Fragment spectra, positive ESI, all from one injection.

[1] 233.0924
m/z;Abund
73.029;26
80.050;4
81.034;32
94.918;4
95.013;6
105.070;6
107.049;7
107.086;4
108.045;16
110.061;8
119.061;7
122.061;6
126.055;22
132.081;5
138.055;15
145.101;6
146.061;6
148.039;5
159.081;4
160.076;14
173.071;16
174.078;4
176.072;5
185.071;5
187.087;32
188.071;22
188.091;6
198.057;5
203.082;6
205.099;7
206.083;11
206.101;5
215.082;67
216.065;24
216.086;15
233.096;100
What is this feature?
Unassigned. RT = 18.3 min

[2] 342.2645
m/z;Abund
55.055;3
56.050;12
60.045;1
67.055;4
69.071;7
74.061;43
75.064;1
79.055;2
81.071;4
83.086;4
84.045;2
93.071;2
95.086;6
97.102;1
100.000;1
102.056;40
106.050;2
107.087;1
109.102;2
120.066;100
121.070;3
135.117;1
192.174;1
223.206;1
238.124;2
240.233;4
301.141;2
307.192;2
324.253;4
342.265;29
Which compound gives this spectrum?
[M+H]+ of FA 15:1 amide of threonine, C19H35NO4; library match, given at the level the spectrum supports. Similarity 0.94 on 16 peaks. RT = 18.3 min.
Peaks:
  55.055: C4H7+
  56.050: C3H6N+
  67.055: C5H7+
  69.071: C5H9+
  74.061: C3H8NO+
  81.071: C6H9+
  83.086: C6H11+
  84.045: C4H6NO+
  93.071: C7H9+
  95.086: C7H11+
  97.102: C7H13+
  102.056: C4H8NO2+
  109.102: C8H13+
  120.066: C4H10NO3+
  135.117: C10H15+
  342.265: C19H36NO4+ (precursor)

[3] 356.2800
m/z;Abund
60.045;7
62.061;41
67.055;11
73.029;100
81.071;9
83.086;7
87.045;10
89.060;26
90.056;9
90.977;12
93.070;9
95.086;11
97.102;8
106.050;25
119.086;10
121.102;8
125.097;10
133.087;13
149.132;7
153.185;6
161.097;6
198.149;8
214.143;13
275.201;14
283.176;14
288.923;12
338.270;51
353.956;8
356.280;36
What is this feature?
Ion formula C20H38NO4+; adduct and structure open. RT = 18.5 min.
Peaks:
  60.045: C2H6NO+
  62.061: C2H8NO+
  67.055: C5H7+
  73.029: C3H5O2+
  81.071: C6H9+
  83.086: C6H11+
  87.045: C4H7O2+
  90.056: C3H8NO2+
  93.070: C7H9+
  95.086: C7H11+
  97.102: C7H13+
  106.050: C3H8NO3+
  119.086: C9H11+
  121.102: C9H13+
  125.097: C8H13O+
  149.132: C11H17+
  161.097: C11H13O+
  338.270: C20H36NO3+
  356.280: C20H38NO4+ (precursor)

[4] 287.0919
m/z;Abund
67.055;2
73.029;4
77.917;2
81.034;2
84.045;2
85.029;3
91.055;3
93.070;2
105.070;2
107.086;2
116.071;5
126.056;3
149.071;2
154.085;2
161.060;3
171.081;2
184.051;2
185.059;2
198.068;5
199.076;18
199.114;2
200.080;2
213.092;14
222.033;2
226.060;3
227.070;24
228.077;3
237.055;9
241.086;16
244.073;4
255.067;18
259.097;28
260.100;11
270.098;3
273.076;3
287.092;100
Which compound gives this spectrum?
Ion formula C16H15O5+; adduct and structure open. RT = 18.3 min.
Peaks:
  67.055: C5H7+
  73.029: C3H5O2+
  81.034: C5H5O+
  85.029: C4H5O2+
  91.055: C7H7+
  93.070: C7H9+
  105.070: C8H9+
  107.086: C8H11+
  161.060: C10H9O2+
  171.081: C12H11O+
  198.068: C13H10O2+•
  199.076: C13H11O2+
  213.092: C14H13O2+
  237.055: C15H9O3+
  255.067: C15H11O4+
  259.097: C15H15O4+
  287.092: C16H15O5+ (precursor)

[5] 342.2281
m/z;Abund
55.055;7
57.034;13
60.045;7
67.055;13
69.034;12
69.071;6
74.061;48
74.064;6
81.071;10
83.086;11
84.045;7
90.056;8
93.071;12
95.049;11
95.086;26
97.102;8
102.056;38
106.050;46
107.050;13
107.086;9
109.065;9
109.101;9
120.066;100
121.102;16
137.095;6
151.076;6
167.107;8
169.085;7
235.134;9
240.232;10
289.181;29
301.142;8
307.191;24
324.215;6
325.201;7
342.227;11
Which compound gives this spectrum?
Ion C18H32NO5+, likely [M+H]+ of C18H31NO5; structure open. RT = 18.3 min.
Peaks:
  55.055: C4H7+
  57.034: C3H5O+
  60.045: C2H6NO+
  67.055: C5H7+
  69.034: C4H5O+
  69.071: C5H9+
  74.061: C3H8NO+
  81.071: C6H9+
  83.086: C6H11+
  84.045: C4H6NO+
  90.056: C3H8NO2+
  93.071: C7H9+
  95.049: C6H7O+
  95.086: C7H11+
  97.102: C7H13+
  102.056: C4H8NO2+
  106.050: C3H8NO3+
  107.050: C7H7O+
  107.086: C8H11+
  109.065: C7H9O+
  109.101: C8H13+
  120.066: C4H10NO3+
  121.102: C9H13+
  151.076: C9H11O2+
  167.107: C10H15O2+
  289.181: C18H25O3+
  307.191: C18H27O4+
  342.227: C18H32NO5+ (precursor)

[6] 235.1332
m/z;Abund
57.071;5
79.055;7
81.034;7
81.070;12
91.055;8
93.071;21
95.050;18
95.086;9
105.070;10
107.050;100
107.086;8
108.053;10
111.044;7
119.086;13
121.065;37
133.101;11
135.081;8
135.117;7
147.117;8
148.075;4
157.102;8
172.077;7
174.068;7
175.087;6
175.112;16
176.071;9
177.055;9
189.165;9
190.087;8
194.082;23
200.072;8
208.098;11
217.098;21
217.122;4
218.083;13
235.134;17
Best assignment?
Ion formula C14H19O3+; adduct and structure open. RT = 18.3 min.
Peaks:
  57.071: C4H9+
  79.055: C6H7+
  81.034: C5H5O+
  81.070: C6H9+
  91.055: C7H7+
  93.071: C7H9+
  95.050: C6H7O+
  95.086: C7H11+
  105.070: C8H9+
  107.050: C7H7O+
  107.086: C8H11+
  111.044: C6H7O2+
  119.086: C9H11+
  121.065: C8H9O+
  133.101: C10H13+
  135.081: C9H11O+
  135.117: C10H15+
  147.117: C11H15+
  157.102: C12H13+
  175.112: C12H15O+
  177.055: C10H9O3+
  235.134: C14H19O3+ (precursor)

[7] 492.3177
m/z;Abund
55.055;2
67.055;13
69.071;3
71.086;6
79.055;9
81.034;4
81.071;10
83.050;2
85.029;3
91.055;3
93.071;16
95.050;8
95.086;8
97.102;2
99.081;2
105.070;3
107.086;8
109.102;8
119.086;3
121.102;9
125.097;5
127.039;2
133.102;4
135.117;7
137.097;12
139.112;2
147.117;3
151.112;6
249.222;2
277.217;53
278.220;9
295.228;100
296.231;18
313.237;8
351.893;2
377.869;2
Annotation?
Ion C24H46NO9+, likely [M+NH4]+ of C24H42O9; structure open. RT = 18.5 min.
Peaks:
  67.055: C5H7+
  71.086: C5H11+
  79.055: C6H7+
  81.071: C6H9+
  93.071: C7H9+
  95.050: C6H7O+
  95.086: C7H11+
  107.086: C8H11+
  109.102: C8H13+
  121.102: C9H13+
  125.097: C8H13O+
  135.117: C10H15+
  137.097: C9H13O+
  151.112: C10H15O+
  295.228: C18H31O3+

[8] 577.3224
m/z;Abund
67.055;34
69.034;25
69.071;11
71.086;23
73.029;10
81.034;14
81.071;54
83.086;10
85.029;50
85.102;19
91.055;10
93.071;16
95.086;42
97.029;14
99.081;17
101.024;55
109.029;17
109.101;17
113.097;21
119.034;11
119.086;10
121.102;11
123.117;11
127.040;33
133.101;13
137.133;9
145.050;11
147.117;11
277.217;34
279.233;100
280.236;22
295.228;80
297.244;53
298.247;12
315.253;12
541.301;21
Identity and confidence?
Ion formula C28H49O12+; adduct and structure open. RT = 18.5 min.
Peaks:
  67.055: C5H7+
  69.034: C4H5O+
  69.071: C5H9+
  71.086: C5H11+
  73.029: C3H5O2+
  81.034: C5H5O+
  81.071: C6H9+
  83.086: C6H11+
  85.029: C4H5O2+
  85.102: C6H13+
  91.055: C7H7+
  93.071: C7H9+
  95.086: C7H11+
  97.029: C5H5O2+
  99.081: C6H11O+
  101.024: C4H5O3+
  109.029: C6H5O2+
  109.101: C8H13+
  113.097: C7H13O+
  119.034: C4H7O4+
  119.086: C9H11+
  121.102: C9H13+
  123.117: C9H15+
  127.040: C6H7O3+
  133.101: C10H13+
  137.133: C10H17+
  145.050: C6H9O4+
  147.117: C11H15+
  277.217: C18H29O2+
  279.233: C18H31O2+
  295.228: C18H31O3+
  297.244: C18H33O3+

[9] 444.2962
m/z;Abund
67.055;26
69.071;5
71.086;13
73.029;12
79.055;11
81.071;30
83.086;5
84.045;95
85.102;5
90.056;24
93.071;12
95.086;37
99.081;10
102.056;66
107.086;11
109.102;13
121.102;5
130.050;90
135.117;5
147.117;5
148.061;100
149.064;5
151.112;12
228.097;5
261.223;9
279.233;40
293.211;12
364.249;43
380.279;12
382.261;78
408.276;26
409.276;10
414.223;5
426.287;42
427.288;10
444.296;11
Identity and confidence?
Ion C23H42NO7+, likely [M+H]+ of C23H41NO7; structure open. Class: Carboxylic acids and derivatives. RT = 18.4 min.
Chance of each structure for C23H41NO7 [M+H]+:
  2-(17-carboxyheptadecanoylamino)pentanedioic acid, O=C(O)CCCCCCCCCCCCCCCCC(=O)NC(CCC(=O)O)C(=O)O 10%
  something else 90%
Peaks:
  67.055: C5H7+
  69.071: C5H9+
  71.086: C5H11+
  73.029: C3H5O2+
  79.055: C6H7+
  81.071: C6H9+
  83.086: C6H11+
  84.045: C4H6NO+
  85.102: C6H13+
  90.056: C3H8NO2+
  93.071: C7H9+
  95.086: C7H11+
  99.081: C6H11O+
  102.056: C4H8NO2+
  107.086: C8H11+
  109.102: C8H13+
  121.102: C9H13+
  130.050: C5H8NO3+
  135.117: C10H15+
  147.117: C11H15+
  148.061: C5H10NO4+
  151.112: C10H15O+
  261.223: C18H29O+
  279.233: C18H31O2+
  364.249: C21H34NO4+
  382.261: C21H36NO5+
  408.276: C23H38NO5+
  426.287: C23H40NO6+
  444.296: C23H42NO7+ (precursor)

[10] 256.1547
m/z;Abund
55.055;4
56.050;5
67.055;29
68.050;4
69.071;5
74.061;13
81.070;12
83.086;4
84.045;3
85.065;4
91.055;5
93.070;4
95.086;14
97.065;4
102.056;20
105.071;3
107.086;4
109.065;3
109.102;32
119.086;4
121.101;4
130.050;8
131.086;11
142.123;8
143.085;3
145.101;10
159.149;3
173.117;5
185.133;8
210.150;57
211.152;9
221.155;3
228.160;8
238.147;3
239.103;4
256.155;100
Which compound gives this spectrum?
Ion formula C13H22NO4+; adduct and structure open. Class: Carboxylic acids and derivatives. RT = 18.2 min.
Peaks:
  55.055: C4H7+
  56.050: C3H6N+
  67.055: C5H7+
  68.050: C4H6N+
  69.071: C5H9+
  74.061: C3H8NO+
  81.070: C6H9+
  83.086: C6H11+
  84.045: C4H6NO+
  85.065: C5H9O+
  91.055: C7H7+
  93.070: C7H9+
  95.086: C7H11+
  97.065: C6H9O+
  102.056: C4H8NO2+
  105.071: C8H9+
  107.086: C8H11+
  109.065: C7H9O+
  109.102: C8H13+
  119.086: C9H11+
  121.101: C9H13+
  130.050: C5H8NO3+
  131.086: C10H11+
  142.123: C8H16NO+
  145.101: C11H13+
  173.117: C9H17O3+
  210.150: C12H20NO2+
  256.155: C13H22NO4+ (precursor)

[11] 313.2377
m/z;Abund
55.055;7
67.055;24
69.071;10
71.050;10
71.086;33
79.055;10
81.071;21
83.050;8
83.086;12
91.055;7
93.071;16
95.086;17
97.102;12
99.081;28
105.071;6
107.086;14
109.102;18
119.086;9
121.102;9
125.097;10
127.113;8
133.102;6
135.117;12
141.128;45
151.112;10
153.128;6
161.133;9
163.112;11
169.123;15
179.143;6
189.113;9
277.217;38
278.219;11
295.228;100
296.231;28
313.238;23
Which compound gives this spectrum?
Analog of FA 18:2;O; mass difference +15.9949, +O. Likely C18H32O4, observed as [M+H]+. Treat the relationship as a lead only. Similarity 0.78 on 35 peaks. RT = 18.2 min.
Peaks:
  55.055: C4H7+
  67.055: C5H7+
  69.071: C5H9+
  71.050: C4H7O+
  71.086: C5H11+
  79.055: C6H7+
  81.071: C6H9+
  83.050: C5H7O+
  83.086: C6H11+
  91.055: C7H7+
  93.071: C7H9+
  95.086: C7H11+
  97.102: C7H13+
  99.081: C6H11O+
  105.071: C8H9+
  107.086: C8H11+
  109.102: C8H13+
  119.086: C9H11+
  121.102: C9H13+
  125.097: C8H13O+
  127.113: C8H15O+
  133.102: C10H13+
  135.117: C10H15+
  151.112: C10H15O+
  153.128: C10H17O+
  161.133: C12H17+
  163.112: C11H15O+
  169.123: C10H17O2+
  179.143: C12H19O+
  277.217: C18H29O2+
  295.228: C18H31O3+
  313.238: C18H33O4+ (precursor)

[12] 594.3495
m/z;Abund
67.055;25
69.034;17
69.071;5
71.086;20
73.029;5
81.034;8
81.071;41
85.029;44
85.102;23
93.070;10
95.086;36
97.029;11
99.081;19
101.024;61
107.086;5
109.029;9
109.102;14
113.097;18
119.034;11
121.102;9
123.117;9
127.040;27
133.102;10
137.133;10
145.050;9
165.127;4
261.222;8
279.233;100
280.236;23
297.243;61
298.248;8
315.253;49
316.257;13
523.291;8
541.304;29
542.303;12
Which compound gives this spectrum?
Ion C28H52NO12+, likely [M+NH4]+ of C28H48O12; structure open. RT = 18.5 min.
Peaks:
  67.055: C5H7+
  69.034: C4H5O+
  69.071: C5H9+
  71.086: C5H11+
  73.029: C3H5O2+
  81.034: C5H5O+
  81.071: C6H9+
  85.029: C4H5O2+
  85.102: C6H13+
  93.070: C7H9+
  95.086: C7H11+
  97.029: C5H5O2+
  99.081: C6H11O+
  101.024: C4H5O3+
  107.086: C8H11+
  109.029: C6H5O2+
  109.102: C8H13+
  113.097: C7H13O+
  119.034: C4H7O4+
  121.102: C9H13+
  123.117: C9H15+
  127.040: C6H7O3+
  133.102: C10H13+
  137.133: C10H17+
  145.050: C6H9O4+
  165.127: C11H17O+
  261.222: C18H29O+
  279.233: C18H31O2+
  297.243: C18H33O3+
  541.304: C28H45O10+

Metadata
Species: Cyrtopodium glutiniferum
MS platform: Q Exactive Plus
Preparation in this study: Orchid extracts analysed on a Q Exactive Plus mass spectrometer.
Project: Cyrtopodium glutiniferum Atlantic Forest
